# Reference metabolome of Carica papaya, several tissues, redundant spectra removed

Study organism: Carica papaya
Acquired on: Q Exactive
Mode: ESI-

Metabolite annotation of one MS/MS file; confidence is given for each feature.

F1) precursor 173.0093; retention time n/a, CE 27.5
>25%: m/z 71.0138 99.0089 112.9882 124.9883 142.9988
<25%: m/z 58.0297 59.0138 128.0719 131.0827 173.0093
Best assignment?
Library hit: Dehydroascorbic acid; C6H6O6; [M-H]-; O=C1OC(C(O)CO)C(=O)C1=O.
Peak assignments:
- m/z 59.0138 C2H3O2- acetate or sugar cross-ring ion
- m/z 71.0138 C3H3O2- (loss of C3H2O4)
- m/z 99.0089 C4H3O3- (loss of C2H2O3)
- m/z 112.9882 C4HO4- (*C1OC(=O)C(=O)C1=O)
- m/z 142.9988 C5H3O5- (loss of CH2O)
- m/z 173.0093 C6H5O6- precursor

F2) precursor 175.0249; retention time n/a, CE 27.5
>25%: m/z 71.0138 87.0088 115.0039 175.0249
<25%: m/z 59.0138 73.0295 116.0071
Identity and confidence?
[M-H]- of Ascorbic acid (C6H8O6); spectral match. O=C1OC(C(O)CO)C(O)=C1O The isomer OCC(O)c1oc(O)c(O)c1O fits about as well.
Peak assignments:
- m/z 59.0138 C2H3O2- (loss of C4H4O4)
- m/z 71.0138 C3H3O2- (loss of C3H4O4)
- m/z 73.0295 C3H5O2- (loss of C3H2O4)
- m/z 87.0088 C3H3O3- (loss of C3H4O3)
- m/z 115.0039 C4H3O4- (loss of C2H4O2)
- m/z 175.0249 C6H7O6- precursor

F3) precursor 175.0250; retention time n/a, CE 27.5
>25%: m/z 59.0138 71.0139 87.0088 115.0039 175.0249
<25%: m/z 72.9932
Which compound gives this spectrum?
[M-H]- of Ascorbic acid (C6H8O6); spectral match. O=C1OC(C(O)CO)C(O)=C1O Could also be OCC(O)c1oc(O)c(O)c1O.
Peak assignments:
- m/z 59.0138 C2H3O2- (loss of C4H4O4)
- m/z 71.0139 C3H3O2- (loss of C3H4O4)
- m/z 72.9932 C2HO3- (loss of C4H6O3)
- m/z 87.0088 C3H3O3- (loss of C3H4O3)
- m/z 115.0039 C4H3O4- (loss of C2H4O2)
- m/z 175.0249 C6H7O6- precursor

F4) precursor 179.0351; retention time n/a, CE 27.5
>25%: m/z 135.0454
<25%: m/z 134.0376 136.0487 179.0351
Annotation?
Ion formula C9H7O4-; adduct and structure open.
Peak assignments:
- m/z 135.0454 C8H7O2- (loss of CO2)
- m/z 179.0351 C9H7O4- precursor

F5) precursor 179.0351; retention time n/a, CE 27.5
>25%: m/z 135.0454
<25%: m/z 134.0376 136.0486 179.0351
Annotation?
Ion formula C9H7O4-; adduct and structure open.
Peak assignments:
- m/z 135.0454 C8H7O2- (loss of CO2)
- m/z 179.0351 C9H7O4- precursor

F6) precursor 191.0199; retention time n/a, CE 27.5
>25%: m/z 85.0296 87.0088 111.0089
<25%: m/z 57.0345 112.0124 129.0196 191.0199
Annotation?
[M-H]- of Citric acid (C6H8O7); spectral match. O=C(O)CC(O)(CC(=O)O)C(=O)O.
Peak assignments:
- m/z 57.0345 C3H5O- (loss of C3H2O6)
- m/z 85.0296 C4H5O2- (loss of C2H2O5)
- m/z 87.0088 C3H3O3- (loss of C3H4O4)
- m/z 111.0089 C5H3O3- (loss of CH4O4)
- m/z 129.0196 C5H5O4- (loss of CH2O3)
- m/z 191.0199 C6H7O7- precursor

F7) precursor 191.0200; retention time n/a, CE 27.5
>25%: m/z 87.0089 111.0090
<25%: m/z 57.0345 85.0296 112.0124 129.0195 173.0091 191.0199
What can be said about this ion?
[M-H]-, C6H8O7, O=C(O)CC(O)(CC(=O)O)C(=O)O, Citric acid [level 2].
Peak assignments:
- m/z 57.0345 C3H5O- (loss of C3H2O6)
- m/z 85.0296 C4H5O2- (loss of C2H2O5)
- m/z 87.0089 C3H3O3- (loss of C3H4O4)
- m/z 111.0090 C5H3O3- (loss of CH4O4)
- m/z 129.0195 C5H5O4- (loss of CH2O3)
- m/z 173.0091 C6H5O6- (loss of H2O)
- m/z 191.0199 C6H7O7- precursor

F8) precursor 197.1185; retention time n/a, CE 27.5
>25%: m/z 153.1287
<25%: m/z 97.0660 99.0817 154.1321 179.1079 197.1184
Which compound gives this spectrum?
Ion C11H17O3-, likely [M-H]- of C11H18O3; structure open.
Peak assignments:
- m/z 97.0660 C6H9O- (loss of C5H8O2)
- m/z 153.1287 C10H17O- (loss of CO2)
- m/z 179.1079 C11H15O2- (loss of H2O)
- m/z 197.1184 C11H17O3- precursor
Possible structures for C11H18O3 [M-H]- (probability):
- 5-hydroxy-3,4-dimethyl-5-pentylfuran-2-one, CCCCCC1(O)OC(=O)C(C)=C1C (0.42)
- 5-hexanoyl-5-methyloxolan-2-one, CCCCCC(=O)C1(C)CCC(=O)O1 (0.12)
- not listed (0.46)

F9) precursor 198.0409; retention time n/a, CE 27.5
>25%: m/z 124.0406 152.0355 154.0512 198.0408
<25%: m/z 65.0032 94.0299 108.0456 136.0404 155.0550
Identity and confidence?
Ion formula C8H8NO5-; adduct and structure open.
Peak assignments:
- m/z 65.0032 C4HO- (loss of C4H7NO4)
- m/z 94.0299 C5H4NO- (loss of C3H4O4)
- m/z 124.0406 C6H6NO2- (loss of C2H2O3)
- m/z 152.0355 C7H6NO3- (loss of CH2O2)
- m/z 154.0512 C7H8NO3- (loss of CO2)
- m/z 198.0408 C8H8NO5- precursor

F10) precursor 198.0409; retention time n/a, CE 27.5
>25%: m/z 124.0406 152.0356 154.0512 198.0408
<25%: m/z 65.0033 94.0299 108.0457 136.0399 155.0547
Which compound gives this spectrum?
Ion formula C8H8NO5-; adduct and structure open.
Peak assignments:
- m/z 65.0033 C4HO- (loss of C4H7NO4)
- m/z 94.0299 C5H4NO- (loss of C3H4O4)
- m/z 108.0457 C6H6NO- (loss of C2H2O4)
- m/z 124.0406 C6H6NO2- (loss of C2H2O3)
- m/z 136.0399 C7H6NO2- (loss of CH2O3)
- m/z 152.0356 C7H6NO3- (loss of CH2O2)
- m/z 154.0512 C7H8NO3- (loss of CO2)
- m/z 198.0408 C8H8NO5- precursor

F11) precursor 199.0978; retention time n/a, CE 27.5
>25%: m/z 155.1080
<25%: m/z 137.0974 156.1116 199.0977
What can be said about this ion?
Ion C10H15O4-, likely [M-H]- of C10H16O4; structure open.
Peak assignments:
- m/z 137.0974 C9H13O- (loss of CH2O3)
- m/z 155.1080 C9H15O2- (loss of CO2)
- m/z 199.0977 C10H15O4- precursor
Possible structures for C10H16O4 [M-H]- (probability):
- 2,7-dimethyloct-4-enedioic acid, CC(CC=CCC(C)C(=O)O)C(=O)O (0.11)
- 2,6R-Dimethyl-2E-octen-1,8-dioic acid, CC(=CCCC(C)CC(=O)O)C(=O)O (0.07)
- not listed (0.82)

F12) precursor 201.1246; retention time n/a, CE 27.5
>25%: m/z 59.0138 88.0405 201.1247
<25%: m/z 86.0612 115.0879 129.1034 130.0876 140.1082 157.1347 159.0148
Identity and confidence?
Ion C9H17N2O3-, likely [M-H]- of C9H18N2O3; structure open.
Peak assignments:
- m/z 59.0138 C2H3O2- (loss of C7H14N2O)
- m/z 88.0405 C3H6NO2- (loss of C6H11NO)
- m/z 130.0876 C6H12NO2- (loss of C3H5NO)
- m/z 140.1082 C8H14NO- (loss of CH3NO2)
- m/z 157.1347 C8H17N2O- (loss of CO2)
- m/z 201.1247 C9H17N2O3- precursor
Possible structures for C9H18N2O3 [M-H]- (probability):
- Leu-ala, CC(C)CC(N)C(=O)NC(C)C(=O)O (0.18)
- H-ile-ala-oh, CCC(C)C(N)C(=O)NC(C)C(=O)O (0.06)
- not listed (0.76)
